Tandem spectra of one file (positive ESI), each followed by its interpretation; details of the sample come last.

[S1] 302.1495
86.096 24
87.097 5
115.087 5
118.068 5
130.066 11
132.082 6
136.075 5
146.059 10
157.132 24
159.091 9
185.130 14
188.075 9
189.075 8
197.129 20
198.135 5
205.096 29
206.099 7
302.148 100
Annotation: C16H20N3O3+; most likely C16H19N3O3 as [M+H]+. No structure assigned. Class: Carboxylic acids and derivatives. Eluted at 1.8 min.
Fragment ions: 86.096 = C5H12N+; 115.087 = C5H11N2O+; 130.066 = C9H8N+; 132.082 = C9H10N+; 136.075 = C8H10NO+; 146.059 = C9H8NO+; 159.091 = C10H11N2+; 197.129 = C10H17N2O2+; 205.096 = C11H13N2O2+ (C5H7NO lost); 302.148 = precursor
Chance of each structure for C16H19N3O3 [M+H]+: prolyltryptophan, O=C(O)C(Cc1c[nH]c2ccccc12)NC(=O)C1CCCN1: 0.42; not listed: 0.58

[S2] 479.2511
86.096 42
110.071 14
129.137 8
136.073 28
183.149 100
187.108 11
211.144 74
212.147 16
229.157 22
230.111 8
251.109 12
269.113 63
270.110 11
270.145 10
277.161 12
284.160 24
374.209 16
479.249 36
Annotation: C23H35N4O7+; most likely C23H34N4O7 as [M+H]+. No structure assigned. Class: Polypeptides. Eluted at 1.8 min.
Fragment ions: 86.096 = C5H12N+; 110.071 = C5H8N3+; 183.149 = C10H19N2O+; 187.108 = C8H15N2O3+; 211.144 = C11H19N2O2+; 269.113 = C12H17N2O5+; 270.145 = C12H20N3O4+; 284.160 = C13H22N3O4+; 374.209 = C20H28N3O4+; 479.249 = precursor
Chance of each structure for C23H34N4O7 [M+H]+: CCC(C)C(NC(=O)C1CCCN1)C(=O)NC(Cc1ccc(O)cc1)C(=O)NC(CO)C(=O)O (in silico): 0.06; CC(C)CC(NC(=O)C1CCCN1)C(=O)NC(Cc1ccc(O)cc1)C(=O)NC(CO)C(=O)O (in silico): 0.04; not listed: 0.90

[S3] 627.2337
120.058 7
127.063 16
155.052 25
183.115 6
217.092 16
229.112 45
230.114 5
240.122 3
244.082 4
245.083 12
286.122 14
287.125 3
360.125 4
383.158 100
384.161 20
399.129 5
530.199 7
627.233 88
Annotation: Ion C33H34F3N2O7+; neutral C33H33F3N2O7, RDBE 17; structure open. Eluted at 2.7 min.
Fragment ions: 155.052 = C5H9F2O3+; 183.115 = C14H15+; 217.092 = C10H12F3N2+; 229.112 = C14H14FN2+; 627.233 = precursor

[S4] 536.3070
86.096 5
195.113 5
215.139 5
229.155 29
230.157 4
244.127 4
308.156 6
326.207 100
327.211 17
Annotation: C26H42N5O7+; most likely C26H41N5O7 as [M+H]+. No structure assigned. Class: Polypeptides. Eluted at 2.8 min.
Fragment ions: 86.096 = C5H12N+; 195.113 = C10H15N2O2+; 215.139 = C10H19N2O3+; 229.155 = C11H21N2O3+; 308.156 = C10H22N5O6+; 326.207 = C16H28N3O4+
Chance of each structure for C26H41N5O7 [M+H]+: CCC(C)C(NC(=O)C1CCCN1C(=O)C1CCCN1C(=O)C(NC(=O)C1CCC(=O)N1)C(C)C)C(=O)O (in silico): 0.10; CC(C)CC(NC(=O)C1CCCN1C(=O)C1CCCN1C(=O)C(NC(=O)C1CCC(=O)N1)C(C)C)C(=O)O (in silico): 0.06; not listed: 0.84

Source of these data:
Study organism: Homo sapiens
Instrument: maXis
Setting: aerobic
Method: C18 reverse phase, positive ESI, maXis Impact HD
Medium: tryptic soy broth
Strain: Streptococcus sanguinis VMC66
Material: culture supernatant
Extract: SPE, 100% methanol elution
Data set: HMP cultures full set
